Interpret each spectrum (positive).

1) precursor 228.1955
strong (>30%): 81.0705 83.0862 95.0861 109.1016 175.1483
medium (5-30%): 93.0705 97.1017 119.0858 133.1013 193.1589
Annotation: Ion formula C13H26NO2+; adduct and structure open. Class: Fatty Acyls. It comes off at 498 s.

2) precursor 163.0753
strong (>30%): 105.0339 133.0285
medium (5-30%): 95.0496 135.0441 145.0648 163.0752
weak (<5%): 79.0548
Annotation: Ion formula C10H11O2+; adduct and structure open. It comes off at 449 s.

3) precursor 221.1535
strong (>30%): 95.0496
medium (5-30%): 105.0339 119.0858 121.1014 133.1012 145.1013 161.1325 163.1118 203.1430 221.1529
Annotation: Ion formula C14H21O2+; adduct and structure open. It comes off at 481 s.

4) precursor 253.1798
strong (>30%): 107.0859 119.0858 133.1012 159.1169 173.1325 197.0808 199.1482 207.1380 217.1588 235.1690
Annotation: Ion formula C15H25O3+; adduct and structure open. It comes off at 495 s.

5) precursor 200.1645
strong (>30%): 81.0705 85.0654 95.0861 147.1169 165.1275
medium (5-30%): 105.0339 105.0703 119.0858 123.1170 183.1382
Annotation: Ion formula C11H22NO2+; adduct and structure open. It comes off at 474 s.

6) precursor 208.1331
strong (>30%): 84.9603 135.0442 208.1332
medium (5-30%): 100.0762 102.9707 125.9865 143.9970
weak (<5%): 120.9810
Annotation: Ion formula C12H18NO2+; adduct and structure open. Class: Benzene and substituted derivatives. It comes off at 460 s.

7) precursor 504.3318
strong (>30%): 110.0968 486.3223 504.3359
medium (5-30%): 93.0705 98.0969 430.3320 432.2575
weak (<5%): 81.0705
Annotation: Ion formula C29H46NO6+; adduct and structure open. It comes off at 459 s.

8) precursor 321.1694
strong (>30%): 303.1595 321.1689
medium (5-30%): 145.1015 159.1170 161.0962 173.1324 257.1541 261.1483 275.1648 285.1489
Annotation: Likely formula C18H24O5 ([M+H]+, ion C18H25O5+). It comes off at 428 s.

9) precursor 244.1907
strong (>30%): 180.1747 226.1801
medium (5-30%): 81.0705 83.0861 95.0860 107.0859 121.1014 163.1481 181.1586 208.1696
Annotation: Likely formula C13H25NO3 ([M+H]+, ion C13H26NO3+). Class: Fatty Acyls. It comes off at 462 s.
Structure candidates for C13H25NO3 [M+H]+, most likely first: 13-amino-13-oxotridecanoic acid, NC(=O)CCCCCCCCCCCC(=O)O (in silico) 0.21; none of these 0.79

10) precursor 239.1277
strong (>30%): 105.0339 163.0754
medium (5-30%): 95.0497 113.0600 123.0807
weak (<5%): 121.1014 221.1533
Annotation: Likely formula C13H18O4 ([M+H]+, ion C13H19O4+). Class: Benzene and substituted derivatives. It comes off at 456 s.

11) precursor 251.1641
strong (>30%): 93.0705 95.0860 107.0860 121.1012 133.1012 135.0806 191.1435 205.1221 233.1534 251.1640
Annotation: Ion formula C15H23O3+; adduct and structure open. It comes off at 479 s.

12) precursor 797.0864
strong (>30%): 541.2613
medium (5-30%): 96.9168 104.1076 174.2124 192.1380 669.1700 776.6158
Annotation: Unknown. It comes off at 492 s.

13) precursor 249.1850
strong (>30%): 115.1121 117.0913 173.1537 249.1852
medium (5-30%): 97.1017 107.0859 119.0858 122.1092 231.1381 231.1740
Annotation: Ion formula C16H25O2+; adduct and structure open. It comes off at 507 s.

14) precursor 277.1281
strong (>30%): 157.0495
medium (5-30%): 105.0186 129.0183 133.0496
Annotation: [M+H]+, C12H20O7, O(CC)C(=O)CC(O)(CC(=O)OCC)C(=O)OCC, Triethyl citrate [level 2]. Compound class: Organic acids and derivatives > Carboxylic acids and derivatives. It comes off at 442 s.

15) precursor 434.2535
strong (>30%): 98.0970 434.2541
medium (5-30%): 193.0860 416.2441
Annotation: Likely formula C24H35NO6 ([M+H]+, ion C24H36NO6+). It comes off at 433 s.

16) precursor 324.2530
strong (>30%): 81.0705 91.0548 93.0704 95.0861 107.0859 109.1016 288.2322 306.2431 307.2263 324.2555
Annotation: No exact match. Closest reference: rosiptor, C=C1CCC2C(CN)C(C3(C)CCC(O)CC3CO)CCC12C ([M+H]+ 322.2741), shifted by +1.9793 (+O -CH2). Likely C19H33NO3, observed as [M+H]+. Treat the relationship as a lead only. It comes off at 469 s.

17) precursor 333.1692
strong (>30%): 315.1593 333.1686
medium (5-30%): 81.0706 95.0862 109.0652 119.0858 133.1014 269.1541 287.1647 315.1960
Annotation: Ion formula C19H25O5+; adduct and structure open. It comes off at 457 s.

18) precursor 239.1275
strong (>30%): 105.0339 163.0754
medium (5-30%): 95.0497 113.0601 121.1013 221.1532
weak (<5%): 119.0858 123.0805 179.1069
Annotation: Likely formula C13H18O4 ([M+H]+, ion C13H19O4+). Class: Benzene and substituted derivatives. It comes off at 485 s.

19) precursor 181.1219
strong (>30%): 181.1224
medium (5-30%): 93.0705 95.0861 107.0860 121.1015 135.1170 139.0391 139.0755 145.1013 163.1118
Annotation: Level 2: Dihydroactinidiolide | C11H16O2 | [M+H]+ | CC1(C)CCCC2(C)OC(=O)C=C12 Regioisomers cannot be ruled out by MS2. Belongs to Organoheterocyclic compounds > Benzofurans. It comes off at 496 s.

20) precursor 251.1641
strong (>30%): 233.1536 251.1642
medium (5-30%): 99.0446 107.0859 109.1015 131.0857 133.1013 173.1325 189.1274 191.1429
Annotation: Likely formula C15H22O3 ([M+H]+, ion C15H23O3+). It comes off at 452 s.

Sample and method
Source given for the study: environmental samples
Acquired on: Q Exactive
Preparation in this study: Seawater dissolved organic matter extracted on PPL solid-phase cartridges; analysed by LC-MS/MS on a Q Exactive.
Extract: PPL solid phase extraction
Material: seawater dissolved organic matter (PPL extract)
Setting: coastal survey (SMART)
Data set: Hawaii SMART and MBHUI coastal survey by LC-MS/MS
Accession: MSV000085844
